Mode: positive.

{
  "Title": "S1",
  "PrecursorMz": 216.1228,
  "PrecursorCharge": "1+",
  "peak_list": [[70.066,5,"C4H8N+"],[72.081,8,"C4H10N+"],[74.060,6,"C3H8NO+"],[84.960,6],[88.039,13,"C3H6NO2+"],[95.086,4,"C7H11+"],[99.044,6,"C5H7O2+"],[100.076,7,"C5H10NO+"],[101.060,9,"C5H9O2+"],[116.071,4,"C5H10NO2+"],[128.071,7,"C6H10NO2+ (loss of C4H8O2)"],[130.098,5],[138.092,4,"C8H12NO+ (loss of C2H6O3)"],[144.102,5,"C7H14NO2+ (loss of C3H4O2)"],[152.106,4,"C9H14NO+ (loss of CH2O2 + H2O)"],[156.102,100,"C8H14NO2+ (loss of C2H4O2)"],[170.154,16],[174.113,40,"C8H16NO3+ (loss of C2H2O)"],[180.139,11],[181.086,10,"C10H13O3+ (loss of H2O + NH3)"],[216.123,12,"C10H18NO4+ precursor"]]
}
Ion formula C10H18NO4+; adduct and structure open. Elutes at 1.1 min.

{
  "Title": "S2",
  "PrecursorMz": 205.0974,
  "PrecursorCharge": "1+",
  "peak_list": [[118.065,7,"C8H8N+ (loss of C3H5NO2)"],[132.081,5,"C9H10N+ (loss of C2H3NO2)"],[144.081,11,"C10H10N+ (loss of CH3NO2)"],[146.060,75,"C9H8NO+ (loss of C2H5NO)"],[159.092,8,"C10H11N2+ (loss of CH2O2)"],[170.060,4,"C11H8NO+ (loss of H2O + NH3)"],[188.071,100,"C11H10NO2+ (loss of NH3)"]]
}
[M+H]+ of Tryptophan (C11H12N2O2); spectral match. c12ccccc1[nH]cc2CC(N)C(=O)O Alternative with the same formula: O=C(O)CNCc1c[nH]c2ccccc12. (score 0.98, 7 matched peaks). Elutes at 1.1 min.

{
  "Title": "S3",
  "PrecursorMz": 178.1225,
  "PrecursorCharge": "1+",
  "peak_list": [[58.066,18,"C3H8N+"],[81.070,3,"C6H9+ (loss of C5H7NO)"],[91.054,11,"C7H7+ (loss of C4H9NO)"],[95.086,2,"C7H11+ (loss of C4H5NO)"],[97.065,2,"C6H9O+ (loss of C5H7N)"],[99.081,5,"C6H11O+ (loss of C5H5N)"],[118.046,3],[119.049,44,"C8H7O+ (loss of C3H9N)"],[136.075,3],[142.095,2],[147.044,2],[178.123,100,"C11H16NO+ precursor"]]
}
Ion formula C11H16NO+; adduct and structure open. Elutes at 1.0 min.
Ranked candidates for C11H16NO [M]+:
(3-formylphenyl)methyl-trimethylazanium, C[N+](C)(C)Cc1cccc(C=O)c1 (0.29)
(2-formylphenyl)methyl-trimethylazanium, C[N+](C)(C)Cc1ccccc1C=O (0.27)
trimethyl(phenacyl)azanium, C[N+](C)(C)CC(=O)c1ccccc1 (0.16)
(4-formylphenyl)methyl-trimethylazanium, C[N+](C)(C)Cc1ccc(C=O)cc1 (0.04)
something else (0.24)

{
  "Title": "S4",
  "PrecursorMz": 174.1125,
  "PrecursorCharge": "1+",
  "peak_list": [[69.070,4,"C5H9+"],[86.060,5,"C4H8NO+ (loss of C4H8O2)"],[95.086,9,"C7H11+ (loss of CH5NO3)"],[97.065,7,"C6H9O+ (loss of C2H7NO2)"],[100.076,100,"C5H10NO+ (loss of C3H6O2)"],[109.041,5],[111.081,4,"C7H11O+ (loss of CH5NO2)"],[112.112,6,"C7H14N+ (loss of CH2O3)"],[118.046,16],[128.143,10],[130.123,22,"C7H16NO+ (loss of CO2)"],[139.075,7,"C8H11O2+ (loss of H2O + NH3)"],[156.102,12,"C8H14NO2+ (loss of H2O)"],[156.138,10],[157.086,4,"C8H13O3+ (loss of NH3)"]]
}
Ion formula C8H16NO3+; adduct and structure open. Elutes at 1.0 min.

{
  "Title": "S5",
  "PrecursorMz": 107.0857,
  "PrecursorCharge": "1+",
  "peak_list": [[56.965,5],[65.039,7,"C5H5+ (loss of C3H6)"],[67.055,7,"C5H7+ (loss of C3H4)"],[79.055,89,"C6H7+ (loss of C2H4)"],[87.004,5],[91.054,100,"C7H7+ (loss of CH4)"],[95.049,12],[105.070,41],[107.086,84,"C8H11+ precursor"]]
}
Ion formula C8H11+; adduct and structure open. Possibly formed in the source. Elutes at 0.8 min.

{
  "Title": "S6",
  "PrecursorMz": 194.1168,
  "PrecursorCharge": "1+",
  "peak_list": [[56.965,3],[58.066,6,"C3H8N+"],[67.055,2,"C5H7+"],[69.070,3,"C5H9+"],[70.066,13,"C4H8N+"],[89.060,3],[91.054,3,"C7H7+"],[93.070,4,"C7H9+"],[95.049,4,"C6H7O+ (loss of C5H9NO)"],[95.086,3,"C7H11+ (loss of C4H5NO2)"],[105.070,5,"C8H9+ (loss of C3H7NO2)"],[107.049,6,"C7H7O+ (loss of C4H9NO)"],[107.086,3,"C8H11+ (loss of C3H5NO2)"],[112.087,7],[118.046,4],[125.060,3,"C7H9O2+ (loss of C4H7N)"],[128.107,3,"C7H14NO+ (loss of C4H2O)"],[133.029,3],[133.065,3,"C9H9O+ (loss of C2H7NO)"],[133.101,11],[135.044,27,"C8H7O2+ (loss of C3H9N)"],[135.081,6,"C9H11O+ (loss of C2H5NO)"],[136.076,5,"C8H10NO+ (loss of C3H6O)"],[141.970,3],[148.111,2,"C10H14N+ (loss of CH2O2)"],[149.059,4,"C9H9O2+ (loss of C2H7N)"],[149.096,3,"C10H13O+ (loss of CH3NO)"],[153.054,5],[165.055,5],[167.068,3],[170.973,4],[175.123,3],[176.107,13,"C11H14NO+ (loss of H2O)"],[177.054,4],[178.122,5],[194.118,100,"C11H16NO2+ precursor"]]
}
Ion formula C11H16NO2+; adduct and structure open. Elutes at 1.1 min.

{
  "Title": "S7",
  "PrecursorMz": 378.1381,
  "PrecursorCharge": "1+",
  "peak_list": [[70.066,4],[85.028,15,"C4H5O2+"],[95.049,5,"C6H7O+"],[123.044,18,"C7H7O2+"],[125.096,4,"C8H13O+"],[127.039,8,"C6H7O3+"],[128.071,5],[137.060,9,"C8H9O2+"],[140.047,52,"C7H8O3+•"],[145.050,4,"C6H9O4+"],[155.070,69,"C8H11O3+"],[181.050,11,"C9H9O4+"],[181.086,37,"C10H13O3+"],[199.060,100,"C9H11O5+"],[199.096,15,"C10H15O4+"]]
}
Glucosyringic acid, COc1cc(C(=O)O)cc(OC)c1OC1OC(CO)C(O)C(O)C1O or a close isomer (C15H20O10, [M+NH4]+). Elutes at 1.0 min.
Ranked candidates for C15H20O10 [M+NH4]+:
Glucosyringic acid, COc1cc(C(=O)O)cc(OC)c1OC1OC(CO)C(O)C(O)C1O (0.35)
Benzoic acid + 1O, 2MeO, O-Hex, COc1cc(C(=O)OC2OC(CO)C(O)C(O)C2O)cc(OC)c1O (0.18)
something else (0.47)

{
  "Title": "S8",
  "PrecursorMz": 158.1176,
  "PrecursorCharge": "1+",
  "peak_list": [[97.065,21,"C6H9O+ (loss of C2H7NO)"],[112.112,16,"C7H14N+ (loss of CH2O2)"],[140.107,100,"C8H14NO+ (loss of H2O)"],[141.091,7,"C8H13O2+ (loss of NH3)"],[141.110,4],[158.118,37,"C8H16NO2+ precursor"]]
}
Likely formula C8H15NO2 ([M+H]+, ion C8H16NO2+). Elutes at 1.1 min.

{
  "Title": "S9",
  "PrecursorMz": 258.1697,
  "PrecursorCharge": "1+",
  "peak_list": [[58.066,31,"C3H8N+"],[70.066,32,"C4H8N+"],[72.081,7,"C4H10N+"],[81.070,10,"C6H9+"],[84.081,9,"C5H10N+"],[86.060,8,"C4H8NO+"],[94.065,15,"C6H8N+"],[95.049,7,"C6H7O+"],[95.086,10,"C7H11+"],[99.044,8,"C5H7O2+"],[100.076,14,"C5H10NO+"],[101.060,16,"C5H9O2+"],[107.085,9,"C8H11+"],[111.081,8,"C7H11O+"],[112.087,16],[116.071,7,"C5H10NO2+"],[123.117,10,"C9H15+"],[125.096,12,"C8H13O+"],[140.069,11],[143.107,8,"C8H15O2+"],[164.107,7,"C10H14NO+ (loss of C3H10O3)"],[167.082,17],[171.033,15],[171.086,15],[180.091,8],[182.118,9,"C10H16NO2+ (loss of C3H8O2)"],[189.044,41],[200.128,8,"C10H18NO3+ (loss of C3H6O)"],[207.054,25],[217.075,11],[222.149,21,"C13H20NO2+ (loss of 2 H2O)"],[231.081,9],[235.020,7],[240.123,23],[240.160,100,"C13H22NO3+ (loss of H2O)"],[258.170,84,"C13H24NO4+ precursor"]]
}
Ion formula C13H24NO4+; adduct and structure open. Possibly formed in the source. Elutes at 0.9 min.

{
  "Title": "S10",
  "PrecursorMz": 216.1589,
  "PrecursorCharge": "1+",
  "peak_list": [[70.066,12,"C4H8N+"],[71.050,5,"C4H7O+"],[72.081,15,"C4H10N+"],[74.060,5,"C3H8NO+"],[81.070,5,"C6H9+"],[86.097,8,"C5H12N+"],[93.070,5,"C7H9+"],[96.044,5,"C5H6NO+"],[98.097,7,"C6H12N+"],[100.076,9,"C5H10NO+"],[101.060,6,"C5H9O2+"],[109.065,5,"C7H9O+"],[111.081,5,"C7H11O+"],[116.071,12,"C5H10NO2+"],[121.065,23,"C8H9O+ (loss of C3H13NO2)"],[130.086,5,"C6H12NO2+ (loss of C5H10O)"],[135.080,6,"C9H11O+ (loss of C2H11NO2)"],[137.096,6,"C9H13O+ (loss of C2H9NO2)"],[138.092,16,"C8H12NO+ (loss of C3H10O2)"],[142.050,7],[144.102,18,"C7H14NO2+ (loss of C4H8O)"],[152.107,12,"C9H14NO+ (loss of C2H8O2)"],[156.102,60,"C8H14NO2+ (loss of C3H8O)"],[158.118,6,"C8H16NO2+ (loss of C3H6O)"],[170.119,6,"C9H16NO2+ (loss of C2H6O)"],[170.154,88,"C10H20NO+ (loss of CH2O2)"],[171.033,15],[174.113,21,"C8H16NO3+ (loss of C3H6)"],[179.107,6],[180.138,8,"C11H18NO+ (loss of 2 H2O)"],[181.086,5],[189.044,39],[198.113,45],[199.065,6],[207.055,15],[216.160,100,"C11H22NO3+ precursor"]]
}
Likely formula C11H21NO3 ([M+H]+, ion C11H22NO3+). Elutes at 0.9 min.

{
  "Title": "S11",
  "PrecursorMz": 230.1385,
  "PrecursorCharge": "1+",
  "peak_list": [[70.065,5,"C4H8N+"],[86.097,17,"C5H12N+"],[116.071,12,"C5H10NO2+"],[166.123,33,"C10H16NO+ (loss of CH2O2 + H2O)"],[184.133,90,"C10H18NO2+ (loss of CH2O2)"],[194.118,10,"C11H16NO2+ (loss of 2 H2O)"],[230.139,100,"C11H20NO4+ precursor"]]
}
Likely formula C11H19NO4 ([M+H]+, ion C11H20NO4+). Elutes at 0.6 min.
Ranked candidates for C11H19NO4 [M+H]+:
1-(5-carboxypentyl)pyrrolidine-2-carboxylic acid, O=C(O)CCCCCN1CCCC1C(=O)O (0.48)
CC(C)CC(C(=O)O)N1CCCC1C(=O)O (0.04)
something else (0.48)

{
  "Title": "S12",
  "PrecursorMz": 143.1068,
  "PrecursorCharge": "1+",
  "peak_list": [[55.055,13,"C4H7+ (loss of C4H8O2)"],[57.070,11,"C4H9+ (loss of C4H6O2)"],[67.055,5,"C5H7+ (loss of C3H8O2)"],[69.034,8,"C4H5O+ (loss of C4H10O)"],[71.050,100,"C4H7O+ (loss of C4H8O)"],[73.065,14,"C4H9O+ (loss of C4H6O)"],[81.070,5,"C6H9+ (loss of C2H6O2)"],[83.049,9,"C5H7O+ (loss of C3H8O)"],[83.086,13,"C6H11+ (loss of C2H4O2)"],[84.960,8],[85.065,55,"C5H9O+ (loss of C3H6O)"],[97.101,25,"C7H13+ (loss of CH2O2)"],[107.086,55,"C8H11+ (loss of 2 H2O)"],[125.096,42,"C8H13O+ (loss of H2O)"],[143.107,15,"C8H15O2+ precursor"]]
}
Likely formula C8H14O2 ([M+H]+, ion C8H15O2+). Elutes at 0.9 min.

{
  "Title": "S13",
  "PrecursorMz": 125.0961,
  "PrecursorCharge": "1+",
  "peak_list": [[55.018,8,"C3H3O+ (loss of C5H10)"],[55.055,47,"C4H7+ (loss of C4H6O)"],[56.965,4],[69.034,22,"C4H5O+ (loss of C4H8)"],[69.070,6,"C5H9+ (loss of C3H4O)"],[79.054,22,"C6H7+ (loss of C2H6O)"],[81.070,19,"C6H9+ (loss of C2H4O)"],[83.049,60,"C5H7O+ (loss of C3H6)"],[83.086,13,"C6H11+ (loss of C2H2O)"],[84.960,40],[91.054,10,"C7H7+ (loss of CH6O)"],[97.065,7,"C6H9O+ (loss of C2H4)"],[97.101,6,"C7H13+ (loss of CO)"],[102.970,6],[105.070,10],[107.086,100,"C8H11+ (loss of H2O)"],[109.065,6,"C7H9O+ (loss of CH4)"],[125.096,82,"C8H13O+ precursor"]]
}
Tentative composition C8H13O+. Elutes at 1.0 min.

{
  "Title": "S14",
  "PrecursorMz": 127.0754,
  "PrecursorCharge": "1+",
  "peak_list": [[55.018,5,"C3H3O+ (loss of C4H8O)"],[55.055,4,"C4H7+ (loss of C3H4O2)"],[56.965,11],[57.034,13,"C3H5O+ (loss of C4H6O)"],[67.055,8,"C5H7+ (loss of C2H4O2)"],[71.049,14,"C4H7O+ (loss of C3H4O)"],[79.054,24,"C6H7+ (loss of CH4O2)"],[81.034,16,"C5H5O+ (loss of C2H6O)"],[81.070,100,"C6H9+ (loss of CH2O2)"],[83.049,9,"C5H7O+ (loss of C2H4O)"],[84.960,17],[85.029,99,"C4H5O2+ (loss of C3H6)"],[85.065,21,"C5H9O+ (loss of C2H2O)"],[95.049,5,"C6H7O+ (loss of CH4O)"],[99.081,23,"C6H11O+ (loss of CO)"],[102.970,4],[105.039,13],[109.028,6],[109.065,28,"C7H9O+ (loss of H2O)"],[114.044,4],[127.075,52,"C7H11O2+ precursor"]]
}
Ion formula C7H11O2+; adduct and structure open. Elutes at 0.7 min.

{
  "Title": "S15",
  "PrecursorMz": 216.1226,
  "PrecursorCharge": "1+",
  "peak_list": [[70.066,19,"C4H8N+"],[72.081,11,"C4H10N+"],[81.034,4,"C5H5O+"],[86.097,7,"C5H12N+"],[100.076,5,"C5H10NO+"],[112.076,5,"C6H10NO+"],[116.071,12,"C5H10NO2+"],[121.065,7,"C8H9O+ (loss of C2H9NO3)"],[138.091,40,"C8H12NO+ (loss of C2H6O3)"],[144.066,5,"C6H10NO3+ (loss of C4H8O)"],[144.102,6,"C7H14NO2+ (loss of C3H4O2)"],[152.107,15,"C9H14NO+ (loss of CH2O2 + H2O)"],[158.118,5,"C8H16NO2+ (loss of C2H2O2)"],[170.154,21],[171.033,7],[179.082,8],[180.102,7,"C10H14NO2+ (loss of 2 H2O)"],[189.044,21],[197.092,11],[198.113,100,"C10H16NO3+ (loss of H2O)"],[207.054,9],[216.123,13,"C10H18NO4+ precursor"]]
}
Ion formula C10H18NO4+; adduct and structure open. Elutes at 0.7 min.

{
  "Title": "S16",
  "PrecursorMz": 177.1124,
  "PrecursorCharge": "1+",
  "peak_list": [[81.070,8,"C6H9+ (loss of C2H8O4)"],[95.086,8,"C7H11+ (loss of CH6O4)"],[97.065,100,"C6H9O+ (loss of C2H8O3)"],[119.049,10],[123.080,9,"C8H11O+ (loss of 3 H2O)"],[128.951,10],[135.945,5],[141.091,69,"C8H13O2+ (loss of 2 H2O)"],[146.961,8]]
}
Likely formula C8H16O4 ([M+H]+, ion C8H17O4+). Elutes at 0.7 min.
Ranked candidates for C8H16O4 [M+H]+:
CC(O)C1(O)CCC(O)OC1C (in silico) (0.18)
2,3-Dihydropyrenophorolic acid, CC(O)CCC(O)CCC(=O)O (0.04)
something else (0.78)

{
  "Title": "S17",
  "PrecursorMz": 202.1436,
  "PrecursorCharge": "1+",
  "peak_list": [[70.065,6,"C4H8N+"],[84.081,12,"C5H10N+"],[86.097,12,"C5H12N+"],[88.039,13,"C3H6NO2+"],[100.112,5,"C6H14N+"],[112.076,7,"C6H10NO+ (loss of C4H10O2)"],[116.071,5,"C5H10NO2+ (loss of C5H10O)"],[126.091,11,"C7H12NO+ (loss of C3H8O2)"],[130.086,100,"C6H12NO2+ (loss of C4H8O)"],[132.102,16,"C6H14NO2+ (loss of C4H6O)"],[144.102,26,"C7H14NO2+ (loss of C3H6O)"],[156.102,11,"C8H14NO2+ (loss of C2H6O)"],[156.138,15,"C9H18NO+ (loss of CH2O2)"],[184.097,4],[202.144,4,"C10H20NO3+ precursor"]]
}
Likely formula C10H19NO3 ([M+H]+, ion C10H20NO3+). Elutes at 0.7 min.

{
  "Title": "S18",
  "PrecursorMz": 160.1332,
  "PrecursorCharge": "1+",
  "peak_list": [[55.018,5,"C3H3O+"],[56.965,8],[69.070,4,"C5H9+ (loss of C3H9NO2)"],[71.050,18,"C4H7O+ (loss of C4H11NO)"],[72.045,8,"C3H6NO+ (loss of C5H12O)"],[72.937,12],[79.018,6],[81.070,11,"C6H9+ (loss of C2H9NO2)"],[90.055,31,"C3H8NO2+ (loss of C5H10)"],[90.948,10],[95.086,10,"C7H11+ (loss of CH7NO2)"],[97.065,100,"C6H9O+ (loss of C2H9NO)"],[98.068,16],[100.076,15,"C5H10NO+ (loss of C3H8O)"],[113.060,11],[113.964,68],[114.128,5,"C7H16N+ (loss of CH2O2)"],[123.080,8],[130.123,6,"C7H16NO+ (loss of CH2O)"],[131.974,38],[141.055,4],[141.091,38],[141.959,4],[142.086,12],[142.095,5],[142.123,13,"C8H16NO+ (loss of H2O)"],[160.133,9,"C8H18NO2+ precursor"]]
}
Ion formula C8H18NO2+; adduct and structure open. Elutes at 0.7 min.

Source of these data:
Source: Homo sapiens
Mass spectrometer: Q Exactive
Material: feces
Method: C18 positive ESI, Q Exactive
Clinical group: healthy
Extract: ethanol-water (9:1)
Project: Amerindians UrbanizationGradient
